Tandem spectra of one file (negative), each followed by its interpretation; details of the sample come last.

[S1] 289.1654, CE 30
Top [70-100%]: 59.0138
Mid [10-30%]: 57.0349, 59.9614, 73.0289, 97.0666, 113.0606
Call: Composition C14H25O6-; not identified further. Estimated probability 0.99. Elutes at 2.7 min.
Assigned peaks: 113.0606 = C6H9O2-; 97.0666 = C6H9O-; 73.0289 = C3H5O2-; 59.0138 = C2H3O2-; 57.0349 = C3H5O-

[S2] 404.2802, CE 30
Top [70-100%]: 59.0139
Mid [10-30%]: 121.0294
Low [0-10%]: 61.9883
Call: Composition C24H38NO4-; not identified further. Estimated probability 0.94. Elutes at 2.8 min.
Assigned peaks: 121.0294 = C7H5O2-; 59.0139 = C2H3O2-

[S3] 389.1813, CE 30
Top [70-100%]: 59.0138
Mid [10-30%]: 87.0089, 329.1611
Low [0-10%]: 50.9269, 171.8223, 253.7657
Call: Composition C18H29O9-; not identified further. Estimated probability 0.98. Elutes at 2.8 min.
Assigned peaks: 329.1611 = C16H25O7-; 87.0089 = C3H3O3-; 59.0138 = C2H3O2-

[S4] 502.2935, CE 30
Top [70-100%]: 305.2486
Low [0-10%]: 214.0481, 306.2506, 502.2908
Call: Level 3: LPE 20:3 | C25H46NO7P | [M-H]-. The chain is known only by its carbons and double bonds. Elutes at 2.8 min.
Assigned peaks: 502.2908 = C25H45NO7P- precursor; 305.2486 = C20H33O2-

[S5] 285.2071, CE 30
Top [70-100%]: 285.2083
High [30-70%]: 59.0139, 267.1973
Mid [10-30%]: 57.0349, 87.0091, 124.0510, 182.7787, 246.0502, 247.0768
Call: Composition C16H29O4-; not identified further. Estimated probability 0.99. Elutes at 2.8 min.
Assigned peaks: 285.2083 = C16H29O4- precursor; 267.1973 = C16H27O3-; 87.0091 = C3H3O3-; 59.0139 = C2H3O2-; 57.0349 = C3H5O-

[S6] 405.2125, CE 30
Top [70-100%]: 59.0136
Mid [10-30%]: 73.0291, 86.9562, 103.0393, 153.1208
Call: Composition C19H33O9-; not identified further. Estimated probability 0.98. Elutes at 2.8 min.
Assigned peaks: 103.0393 = C4H7O3-; 73.0291 = C3H5O2-; 59.0136 = C2H3O2-

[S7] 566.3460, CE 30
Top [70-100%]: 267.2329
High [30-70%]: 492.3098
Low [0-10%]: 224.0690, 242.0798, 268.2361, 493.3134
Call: Composition C27H53NO9P-; not identified further. Likely class: Glycerophospholipids. Estimated probability 1.00. Elutes at 2.8 min.
Assigned peaks: 492.3098 = C24H47NO7P-; 267.2329 = C17H31O2-; 224.0690 = C7H15NO5P-

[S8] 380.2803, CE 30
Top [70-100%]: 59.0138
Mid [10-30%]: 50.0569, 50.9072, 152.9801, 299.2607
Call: Composition C22H38NO4-; not identified further. Estimated probability 0.94. Elutes at 2.9 min.
Assigned peaks: 59.0138 = C2H3O2-

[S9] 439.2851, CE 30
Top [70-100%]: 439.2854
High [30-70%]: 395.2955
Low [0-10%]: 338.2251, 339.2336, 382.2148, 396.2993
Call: Ion C28H39O4-, likely [M-H]- of C28H40O4; structure open. Estimated probability 0.89. Elutes at 2.9 min.
Assigned peaks: 439.2854 = C28H39O4- precursor; 395.2955 = C27H39O2-; 382.2148 = C24H30O4-•; 339.2336 = C23H31O2-; 338.2251 = C23H30O2-•

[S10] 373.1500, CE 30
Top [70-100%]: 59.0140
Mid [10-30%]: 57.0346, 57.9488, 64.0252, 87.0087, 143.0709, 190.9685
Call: Composition C17H25O9-; not identified further. Estimated probability 0.96. Elutes at 2.9 min.
Assigned peaks: 143.0709 = C7H11O3-; 87.0087 = C3H3O3-; 59.0140 = C2H3O2-; 57.0346 = C3H5O-

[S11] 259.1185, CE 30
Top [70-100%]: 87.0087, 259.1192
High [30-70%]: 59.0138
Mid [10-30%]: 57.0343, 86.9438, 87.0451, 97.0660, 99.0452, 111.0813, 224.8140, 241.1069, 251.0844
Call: Composition C12H19O6-; not identified further. Estimated probability 0.99. Elutes at 2.9 min.
Assigned peaks: 259.1192 = C12H19O6- precursor; 111.0813 = C7H11O-; 99.0452 = C5H7O2-; 97.0660 = C6H9O-; 87.0451 = C4H7O2-; 87.0087 = C3H3O3-; 59.0138 = C2H3O2-; 57.0343 = C3H5O-

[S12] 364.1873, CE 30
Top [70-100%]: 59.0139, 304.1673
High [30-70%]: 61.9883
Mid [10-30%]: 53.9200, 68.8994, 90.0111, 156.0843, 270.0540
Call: Composition C18H26N3O5-; not identified further. Estimated probability 0.95. Elutes at 3.0 min.
Assigned peaks: 304.1673 = C16H22N3O3-; 59.0139 = C2H3O2-

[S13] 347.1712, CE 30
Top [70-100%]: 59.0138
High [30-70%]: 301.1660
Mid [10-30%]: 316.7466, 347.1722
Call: Composition C16H27O8-; not identified further. Estimated probability 0.92. Elutes at 3.0 min.
Assigned peaks: 347.1722 = C16H27O8- precursor; 301.1660 = C15H25O6-; 59.0138 = C2H3O2-

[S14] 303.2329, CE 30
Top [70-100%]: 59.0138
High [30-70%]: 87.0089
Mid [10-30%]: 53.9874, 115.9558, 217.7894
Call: Composition C20H31O2-; not identified further. This ion alone may not settle the call. Estimated probability 0.91. Elutes at 3.0 min.
Assigned peaks: 59.0138 = C2H3O2-

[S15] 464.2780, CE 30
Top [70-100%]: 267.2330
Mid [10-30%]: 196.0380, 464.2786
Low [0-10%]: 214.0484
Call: Lipid: LPE 17:1 (C22H44NO7P, [M-H]-). Elutes at 3.0 min.
Assigned peaks: 464.2786 = C22H43NO7P- precursor; 267.2330 = C17H31O2-; 196.0380 = C5H11NO5P-

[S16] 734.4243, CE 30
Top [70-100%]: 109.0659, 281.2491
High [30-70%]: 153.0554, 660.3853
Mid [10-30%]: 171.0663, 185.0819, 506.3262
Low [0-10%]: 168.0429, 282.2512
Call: Composition C36H65NO12P-; not identified further. Likely class: Glycerophospholipids. Estimated probability 0.97. Elutes at 3.2 min.
Assigned peaks: 506.3262 = C25H49NO7P-; 281.2491 = C18H33O2-; 185.0819 = C9H13O4-; 171.0663 = C8H11O4-; 168.0429 = C4H11NO4P-; 153.0554 = C8H9O3-; 109.0659 = C7H9O-

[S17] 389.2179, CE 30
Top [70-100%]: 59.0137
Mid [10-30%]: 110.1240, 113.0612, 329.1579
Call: Composition C19H33O8-; not identified further. Estimated probability 0.98. Elutes at 3.2 min.
Assigned peaks: 113.0612 = C6H9O2-; 59.0137 = C2H3O2-

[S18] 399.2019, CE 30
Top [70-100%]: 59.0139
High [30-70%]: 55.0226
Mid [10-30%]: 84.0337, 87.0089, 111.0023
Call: Composition C20H31O8-; not identified further. Estimated probability 0.92. Elutes at 3.2 min.
Assigned peaks: 87.0089 = C3H3O3-; 59.0139 = C2H3O2-

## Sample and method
Sample origin: Caenorhabditis elegans
Instrument: Thermo Orbitrap ID-X Tribrid
Study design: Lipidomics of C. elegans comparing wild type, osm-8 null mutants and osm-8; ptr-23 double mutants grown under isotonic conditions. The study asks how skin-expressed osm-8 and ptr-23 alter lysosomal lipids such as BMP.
Sample: genotype: osm-8(dr170) ptr-23(dr180) double mutant; method: negative mode lipidomics, C18; material: whole worms (day 1 adults); time: day 1 adult; medium: NGM plates with OP50, 51 mM NaCl
Dataset: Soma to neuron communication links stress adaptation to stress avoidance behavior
